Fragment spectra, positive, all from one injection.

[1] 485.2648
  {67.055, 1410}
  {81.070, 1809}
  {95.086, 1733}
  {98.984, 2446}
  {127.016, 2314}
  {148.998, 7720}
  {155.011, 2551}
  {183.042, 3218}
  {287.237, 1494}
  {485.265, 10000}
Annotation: Ion C23H43NaO7P+, likely [M+Na]+ of C23H43O7P; structure open. Class: Glycerophospholipids. (p = 0.93). Elutes at 5.7 min.
Chance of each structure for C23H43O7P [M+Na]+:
CCCCCC=CCC=CCCCCCCCC(=O)OCC(O)COP(=O)(O)OCC 47%
CCCCCC=CCC=CCCCCCCCC(=O)OC(CO)COP(=O)(O)OCC (in silico) 4%
none of these 49%
Peaks:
m/z 485.265 C23H43NaO7P+ (precursor)
m/z 148.998 C2H7NaO4P+
m/z 95.086 C7H11+
m/z 81.070 C6H9+
m/z 67.055 C5H7+

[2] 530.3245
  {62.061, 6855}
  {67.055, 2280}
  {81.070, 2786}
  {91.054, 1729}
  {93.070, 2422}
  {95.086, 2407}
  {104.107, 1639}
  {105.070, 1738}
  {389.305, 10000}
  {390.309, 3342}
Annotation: LPE 22:4, C27H48NO7P, [M+H]+; lysophosphatidylethanolamine by its class-specific fragments. The chain is known only by its carbons and double bonds. Elutes at 5.3 min.
Peaks:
m/z 389.305 C25H41O3+
m/z 105.070 C8H9+
m/z 95.086 C7H11+
m/z 93.070 C7H9+
m/z 91.054 C7H7+
m/z 81.070 C6H9+
m/z 67.055 C5H7+
m/z 62.061 C2H8NO+

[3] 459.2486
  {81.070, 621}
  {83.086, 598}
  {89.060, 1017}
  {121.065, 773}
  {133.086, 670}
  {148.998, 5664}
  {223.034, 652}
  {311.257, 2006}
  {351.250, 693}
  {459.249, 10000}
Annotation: Ion C21H41NaO7P+, likely [M+Na]+ of C21H41O7P; structure open. Class: Glycerophospholipids. (p = 0.91). Elutes at 5.5 min.
Chance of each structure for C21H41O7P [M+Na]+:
CCCCCCC=CCCCCCCCC(=O)OCC(O)COP(=O)(O)OCC (in silico) 19%
none of these 81%
Peaks:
m/z 459.249 C21H41NaO7P+ (precursor)
m/z 351.250 C19H36NaO4+
m/z 223.034 C5H13NaO6P+
m/z 148.998 C2H7NaO4P+
m/z 133.086 C6H13O3+
m/z 121.065 C8H9O+
m/z 89.060 C4H9O2+
m/z 83.086 C6H11+
m/z 81.070 C6H9+

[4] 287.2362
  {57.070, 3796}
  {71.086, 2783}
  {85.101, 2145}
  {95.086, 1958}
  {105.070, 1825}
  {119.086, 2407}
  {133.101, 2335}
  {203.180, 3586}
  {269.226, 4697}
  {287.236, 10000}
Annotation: The ion is C20H31O+. (p = 1.00). Elutes at 5.6 min.
Peaks:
m/z 287.236 C20H31O+ (precursor)
m/z 269.226 C20H29+
m/z 203.180 C15H23+
m/z 133.101 C10H13+
m/z 119.086 C9H11+
m/z 105.070 C8H9+
m/z 95.086 C7H11+
m/z 85.101 C6H13+
m/z 71.086 C5H11+
m/z 57.070 C4H9+

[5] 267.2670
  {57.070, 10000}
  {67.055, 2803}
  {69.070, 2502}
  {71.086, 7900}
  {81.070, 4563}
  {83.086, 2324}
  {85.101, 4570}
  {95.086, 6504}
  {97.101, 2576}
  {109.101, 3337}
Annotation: The ion is C18H35O+. Class: Fatty Acyls. (p = 1.00). Elutes at 6.1 min.
Peaks:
m/z 109.101 C8H13+
m/z 97.101 C7H13+
m/z 95.086 C7H11+
m/z 85.101 C6H13+
m/z 83.086 C6H11+
m/z 81.070 C6H9+
m/z 71.086 C5H11+
m/z 69.070 C5H9+
m/z 67.055 C5H7+
m/z 57.070 C4H9+

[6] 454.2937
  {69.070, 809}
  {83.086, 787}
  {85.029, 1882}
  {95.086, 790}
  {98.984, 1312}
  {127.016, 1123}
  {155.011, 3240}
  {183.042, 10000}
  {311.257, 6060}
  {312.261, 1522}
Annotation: Ion C21H45NO7P+, likely [M+NH4]+ of C21H41O7P; structure open. Class: Glycerophospholipids. (p = 0.97). Elutes at 5.5 min.
Chance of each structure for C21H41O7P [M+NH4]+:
CCCCCCC=CCCCCCCCC(=O)OCC(O)COP(=O)(O)OCC (in silico) 16%
CCCCCCC=CCCCCCCCC(=O)OC(CO)COP(=O)(O)OCC (in silico) 3%
none of these 81%
Peaks:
m/z 311.257 C19H35O3+
m/z 183.042 C5H12O5P+
m/z 155.011 C3H8O5P+
m/z 127.016 C2H8O4P+
m/z 98.984 H4O4P+
m/z 95.086 C7H11+
m/z 85.029 C4H5O2+
m/z 83.086 C6H11+
m/z 69.070 C5H9+

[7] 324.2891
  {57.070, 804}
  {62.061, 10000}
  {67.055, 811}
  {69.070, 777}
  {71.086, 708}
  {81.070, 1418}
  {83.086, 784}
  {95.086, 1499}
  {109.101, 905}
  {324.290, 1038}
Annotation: [M+H]+ of NAE 18:2, C20H37NO2. (p = 0.95). Elutes at 5.5 min.
Peaks:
m/z 324.290 C20H38NO2+ (precursor)
m/z 109.101 C8H13+
m/z 95.086 C7H11+
m/z 83.086 C6H11+
m/z 81.070 C6H9+
m/z 71.086 C5H11+
m/z 69.070 C5H9+
m/z 67.055 C5H7+
m/z 62.061 C2H8NO+
m/z 57.070 C4H9+

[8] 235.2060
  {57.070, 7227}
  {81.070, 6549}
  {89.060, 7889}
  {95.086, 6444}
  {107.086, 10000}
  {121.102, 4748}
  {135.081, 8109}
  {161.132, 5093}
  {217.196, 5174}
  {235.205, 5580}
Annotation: The ion is C16H27O+. (p = 0.99). Elutes at 5.1 min.
Peaks:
m/z 235.205 C16H27O+ (precursor)
m/z 217.196 C16H25+
m/z 161.132 C12H17+
m/z 135.081 C9H11O+
m/z 121.102 C9H13+
m/z 107.086 C8H11+
m/z 95.086 C7H11+
m/z 81.070 C6H9+
m/z 57.070 C4H9+

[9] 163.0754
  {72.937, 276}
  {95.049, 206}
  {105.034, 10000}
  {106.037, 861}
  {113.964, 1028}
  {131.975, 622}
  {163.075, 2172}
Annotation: The ion is C10H11O2+. (p = 0.92). Elutes at 5.4 min.
Chance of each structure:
Benzoylacetone, CC(=O)CC(=O)c1ccccc1 as [M+H]+ 30%
Allyl benzoate, C=CCOC(=O)c1ccccc1 as [M+H]+ 6%
2-hydroxypropyl benzoate, CC(O)COC(=O)c1ccccc1 as [M+H-H2O]+ 5%
3-hydroxypropyl benzoate, O=C(OCCCO)c1ccccc1 as [M+H-H2O]+ 3%
none of these 56%
Peaks:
m/z 163.075 C10H11O2+ (precursor)
m/z 105.034 C7H5O+

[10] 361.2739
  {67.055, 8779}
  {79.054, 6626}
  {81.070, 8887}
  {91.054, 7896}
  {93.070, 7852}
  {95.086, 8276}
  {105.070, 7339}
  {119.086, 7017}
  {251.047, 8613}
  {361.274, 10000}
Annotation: The ion is C23H37O3+. (p = 1.00). Elutes at 5.6 min.
Peaks:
m/z 361.274 C23H37O3+ (precursor)
m/z 119.086 C9H11+
m/z 105.070 C8H9+
m/z 95.086 C7H11+
m/z 93.070 C7H9+
m/z 91.054 C7H7+
m/z 81.070 C6H9+
m/z 79.054 C6H7+
m/z 67.055 C5H7+

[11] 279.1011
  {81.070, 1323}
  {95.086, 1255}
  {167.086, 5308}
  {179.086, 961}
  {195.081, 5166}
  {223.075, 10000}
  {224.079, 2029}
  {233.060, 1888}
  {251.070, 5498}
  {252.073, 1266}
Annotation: Ion C18H15O3+, likely [M+H]+ of C18H14O3; structure open. (p = 0.96). Elutes at 5.2 min.
Chance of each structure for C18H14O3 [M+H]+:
2-ethoxy-3-phenylnaphthalene-1,4-dione, CCOC1=C(c2ccccc2)C(=O)c2ccccc2C1=O 34%
2-ethoxy-6-phenylnaphthalene-1,4-dione, CCOC1=CC(=O)c2cc(-c3ccccc3)ccc2C1=O 12%
2-(4-ethoxyphenyl)naphthalene-1,4-dione, CCOc1ccc(C2=CC(=O)c3ccccc3C2=O)cc1 5%
2-ethoxy-5-phenylnaphthalene-1,4-dione, CCOC1=CC(=O)c2c(cccc2-c2ccccc2)C1=O 3%
none of these 46%
Peaks:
m/z 251.070 C16H11O3+
m/z 233.060 C16H9O2+
m/z 223.075 C15H11O2+
m/z 195.081 C14H11O+
m/z 179.086 C14H11+
m/z 167.086 C13H11+
m/z 81.070 C6H9+

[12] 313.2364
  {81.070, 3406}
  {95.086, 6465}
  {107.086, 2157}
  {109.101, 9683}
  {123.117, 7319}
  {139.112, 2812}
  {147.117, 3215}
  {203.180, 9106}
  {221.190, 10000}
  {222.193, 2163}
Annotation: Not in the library, but it fragments like MG 18:2 offset by -42.0470 = -C3H6. Likely C18H32O4, observed as [M+H]+. Treat the relationship as a lead only. Elutes at 5.2 min.
Peaks:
m/z 221.190 C15H25O+
m/z 203.180 C15H23+
m/z 147.117 C11H15+
m/z 139.112 C9H15O+
m/z 123.117 C9H15+
m/z 109.101 C8H13+
m/z 107.086 C8H11+
m/z 95.086 C7H11+
m/z 81.070 C6H9+

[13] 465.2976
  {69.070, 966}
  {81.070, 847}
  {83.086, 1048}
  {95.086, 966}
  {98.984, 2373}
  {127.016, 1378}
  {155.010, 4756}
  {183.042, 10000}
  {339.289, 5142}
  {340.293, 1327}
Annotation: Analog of LPA 18:1; mass difference +28.0313, +C2H4. So [M+H]+ of C23H45O7P. The scaffold is a hypothesis. Elutes at 7.0 min.
Peaks:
m/z 339.289 C21H39O3+
m/z 183.042 C5H12O5P+
m/z 155.010 C3H8O5P+
m/z 127.016 C2H8O4P+
m/z 98.984 H4O4P+
m/z 95.086 C7H11+
m/z 83.086 C6H11+
m/z 81.070 C6H9+

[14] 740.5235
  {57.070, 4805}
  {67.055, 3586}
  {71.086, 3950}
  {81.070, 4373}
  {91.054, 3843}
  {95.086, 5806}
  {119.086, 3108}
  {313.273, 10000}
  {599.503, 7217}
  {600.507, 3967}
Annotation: The ion is C41H75NO8P+. Class: Glycerophospholipids. (p = 1.00). Elutes at 5.4 min.
Peaks:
m/z 599.503 C39H67O4+
m/z 313.273 C19H37O3+
m/z 119.086 C9H11+
m/z 95.086 C7H11+
m/z 91.054 C7H7+
m/z 81.070 C6H9+
m/z 71.086 C5H11+
m/z 67.055 C5H7+
m/z 57.070 C4H9+

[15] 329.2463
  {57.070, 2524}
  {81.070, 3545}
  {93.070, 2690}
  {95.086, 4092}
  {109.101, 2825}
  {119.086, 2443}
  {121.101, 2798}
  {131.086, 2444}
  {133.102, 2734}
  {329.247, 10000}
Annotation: The ion is C22H33O2+. Class: Fatty Acyls. (p = 1.00). Elutes at 5.7 min.
Peaks:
m/z 329.247 C22H33O2+ (precursor)
m/z 133.102 C10H13+
m/z 131.086 C10H11+
m/z 121.101 C9H13+
m/z 119.086 C9H11+
m/z 109.101 C8H13+
m/z 95.086 C7H11+
m/z 93.070 C7H9+
m/z 81.070 C6H9+
m/z 57.070 C4H9+

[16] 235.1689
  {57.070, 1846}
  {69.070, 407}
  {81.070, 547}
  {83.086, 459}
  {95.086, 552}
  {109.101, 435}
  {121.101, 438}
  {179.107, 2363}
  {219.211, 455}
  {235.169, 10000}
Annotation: Ion C15H23O2+, likely [M+H]+ of C15H22O2; structure open. (p = 0.96). Elutes at 5.3 min.
Chance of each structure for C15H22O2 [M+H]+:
3,5-Ditert-butyl-4-hydroxybenzaldehyde, CC(C)(C)c1cc(C=O)cc(C(C)(C)C)c1O 22%
3,5-Di-tert-butylsalicylaldehyde, CC(C)(C)c1cc(C=O)c(O)c(C(C)(C)C)c1 13%
3,5-Di-tert-butylbenzoic acid, CC(C)(C)c1cc(C(=O)O)cc(C(C)(C)C)c1 4%
none of these 61%
Peaks:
m/z 235.169 C15H23O2+ (precursor)
m/z 179.107 C11H15O2+
m/z 121.101 C9H13+
m/z 109.101 C8H13+
m/z 95.086 C7H11+
m/z 83.086 C6H11+
m/z 81.070 C6H9+
m/z 69.070 C5H9+
m/z 57.070 C4H9+

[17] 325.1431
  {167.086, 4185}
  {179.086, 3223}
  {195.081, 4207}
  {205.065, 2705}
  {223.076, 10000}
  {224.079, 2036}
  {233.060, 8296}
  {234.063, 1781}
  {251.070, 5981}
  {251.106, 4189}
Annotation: Ion C20H21O4+, likely [M+H]+ of C20H20O4; structure open. (p = 0.97). Elutes at 5.3 min.
Chance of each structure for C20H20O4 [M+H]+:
diethyl (E)-2,3-diphenylbut-2-enedioate, CCOC(=O)C(=C(C(=O)OCC)c1ccccc1)c1ccccc1 34%
none of these 66%
Peaks:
m/z 251.106 C17H15O2+
m/z 251.070 C16H11O3+
m/z 223.076 C15H11O2+
m/z 205.065 C15H9O+
m/z 195.081 C14H11O+
m/z 179.086 C14H11+
m/z 167.086 C13H11+

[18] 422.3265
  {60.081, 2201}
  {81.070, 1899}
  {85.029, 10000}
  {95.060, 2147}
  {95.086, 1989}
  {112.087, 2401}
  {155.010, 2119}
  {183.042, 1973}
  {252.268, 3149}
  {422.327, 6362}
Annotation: The ion is C25H44NO4+. Class: Fatty Acyls. (p = 1.00). Elutes at 5.1 min.
Peaks:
m/z 422.327 C25H44NO4+ (precursor)
m/z 252.268 C17H34N+
m/z 95.086 C7H11+
m/z 85.029 C4H5O2+
m/z 81.070 C6H9+
m/z 60.081 C3H10N+

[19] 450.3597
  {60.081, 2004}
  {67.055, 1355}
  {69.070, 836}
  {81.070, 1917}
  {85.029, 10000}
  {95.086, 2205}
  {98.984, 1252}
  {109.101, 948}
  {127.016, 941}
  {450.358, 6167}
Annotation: The ion is C27H48NO4+. Class: Fatty Acyls. (p = 1.00). Elutes at 5.3 min.
Peaks:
m/z 450.358 C27H48NO4+ (precursor)
m/z 109.101 C8H13+
m/z 95.086 C7H11+
m/z 85.029 C4H5O2+
m/z 81.070 C6H9+
m/z 69.070 C5H9+
m/z 67.055 C5H7+
m/z 60.081 C3H10N+

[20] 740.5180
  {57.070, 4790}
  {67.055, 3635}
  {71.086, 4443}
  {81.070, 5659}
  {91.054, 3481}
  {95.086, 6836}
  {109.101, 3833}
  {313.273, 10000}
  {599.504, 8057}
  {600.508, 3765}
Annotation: The ion is C41H75NO8P+. Class: Glycerophospholipids. (p = 1.00). Elutes at 5.8 min.
Peaks:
m/z 599.504 C39H67O4+
m/z 313.273 C19H37O3+
m/z 109.101 C8H13+
m/z 95.086 C7H11+
m/z 91.054 C7H7+
m/z 81.070 C6H9+
m/z 71.086 C5H11+
m/z 67.055 C5H7+
m/z 57.070 C4H9+

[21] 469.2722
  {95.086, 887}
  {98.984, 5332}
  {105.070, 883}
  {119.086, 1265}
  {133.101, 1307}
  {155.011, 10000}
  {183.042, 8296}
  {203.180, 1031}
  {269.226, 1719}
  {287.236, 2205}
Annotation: The ion is C25H42O6P+. Another ion of the same compound would help confirm this. (p = 0.91). Elutes at 5.6 min.
Peaks:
m/z 287.236 C20H31O+
m/z 269.226 C20H29+
m/z 203.180 C15H23+
m/z 183.042 C5H12O5P+
m/z 155.011 C3H8O5P+
m/z 133.101 C10H13+
m/z 119.086 C9H11+
m/z 105.070 C8H9+
m/z 98.984 H4O4P+
m/z 95.086 C7H11+

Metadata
Organism: Mus musculus
Instrument: Q-Exactive
Preparation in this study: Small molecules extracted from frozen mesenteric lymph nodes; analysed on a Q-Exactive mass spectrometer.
Sample: material: mesenteric lymph node; latitude and longitude as deposited: 32.84 N, 117.26 W; time: 6 weeks; medium: high-fat diet; treatment: room air control; genotype: LDLR knockout
Study: Mouse Mesenteric Lymph Node Metabolites
Tags: Mouse, Lymph Node
